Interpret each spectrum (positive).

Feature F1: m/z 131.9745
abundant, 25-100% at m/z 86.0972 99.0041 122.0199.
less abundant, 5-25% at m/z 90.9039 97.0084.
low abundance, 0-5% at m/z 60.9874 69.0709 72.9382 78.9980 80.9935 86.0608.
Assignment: Not annotated. Eluted at 388 s.

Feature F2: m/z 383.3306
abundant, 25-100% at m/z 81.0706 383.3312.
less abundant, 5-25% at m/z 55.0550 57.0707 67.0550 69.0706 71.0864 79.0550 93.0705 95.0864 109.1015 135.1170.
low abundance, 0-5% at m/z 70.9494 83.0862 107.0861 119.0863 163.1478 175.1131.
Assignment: Ion formula C27H43O+; adduct and structure open. Class: Steroids and steroid derivatives. Estimated probability 1.00. Eluted at 380 s.
Fragment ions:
- 383.3312 precursor
- 175.1131 C12H15O+
- 135.1170 C10H15+
- 119.0863 C9H11+
- 109.1015 C8H13+
- 107.0861 C8H11+
- 95.0864 C7H11+
- 93.0705 C7H9+
- 83.0862 C6H11+
- 81.0706 C6H9+
- 79.0550 C6H7+
- 71.0864 C5H11+
- 69.0706 C5H9+
- 67.0550 C5H7+
- 57.0707 C4H9+
- 55.0550 C4H7+

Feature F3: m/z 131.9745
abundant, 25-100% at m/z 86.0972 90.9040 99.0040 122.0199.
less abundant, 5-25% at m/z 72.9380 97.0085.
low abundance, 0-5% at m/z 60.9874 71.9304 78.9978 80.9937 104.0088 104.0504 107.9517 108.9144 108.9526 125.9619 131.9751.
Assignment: No annotation. Eluted at 398 s.

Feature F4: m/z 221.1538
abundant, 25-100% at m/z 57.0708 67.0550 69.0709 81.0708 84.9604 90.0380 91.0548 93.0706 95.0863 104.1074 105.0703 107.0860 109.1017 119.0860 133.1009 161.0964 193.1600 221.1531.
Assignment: Ion formula C14H21O2+; adduct and structure open. Estimated probability 1.00. Eluted at 431 s.
Fragment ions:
- 221.1531 precursor
- 193.1600 C13H21O+ (CO lost)
- 161.0964 C11H13O+ (C3H8O lost)
- 119.0860 C9H11+ (C5H10O2 lost)
- 109.1017 C8H13+ (C6H8O2 lost)
- 107.0860 C8H11+ (C6H10O2 lost)
- 105.0703 C8H9+ (C6H12O2 lost)
- 95.0863 C7H11+ (C7H10O2 lost)
- 93.0706 C7H9+ (C7H12O2 lost)
- 91.0548 C7H7+ (C7H14O2 lost)
- 81.0708 C6H9+ (C8H12O2 lost)
- 69.0709 C5H9+ (C9H12O2 lost)
- 67.0550 C5H7+ (C9H14O2 lost)
- 57.0708 C4H9+ (C10H12O2 lost)

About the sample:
Organism: Mus musculus
Mass spectrometer: Q Exactive Plus
Preparation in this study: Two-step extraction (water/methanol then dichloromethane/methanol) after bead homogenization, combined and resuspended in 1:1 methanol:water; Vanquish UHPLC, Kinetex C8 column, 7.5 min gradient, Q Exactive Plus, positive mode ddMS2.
Material: lung tissue
Method: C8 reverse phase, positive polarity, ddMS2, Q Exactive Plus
Treatment: uninfected control
Health: healthy
Extract: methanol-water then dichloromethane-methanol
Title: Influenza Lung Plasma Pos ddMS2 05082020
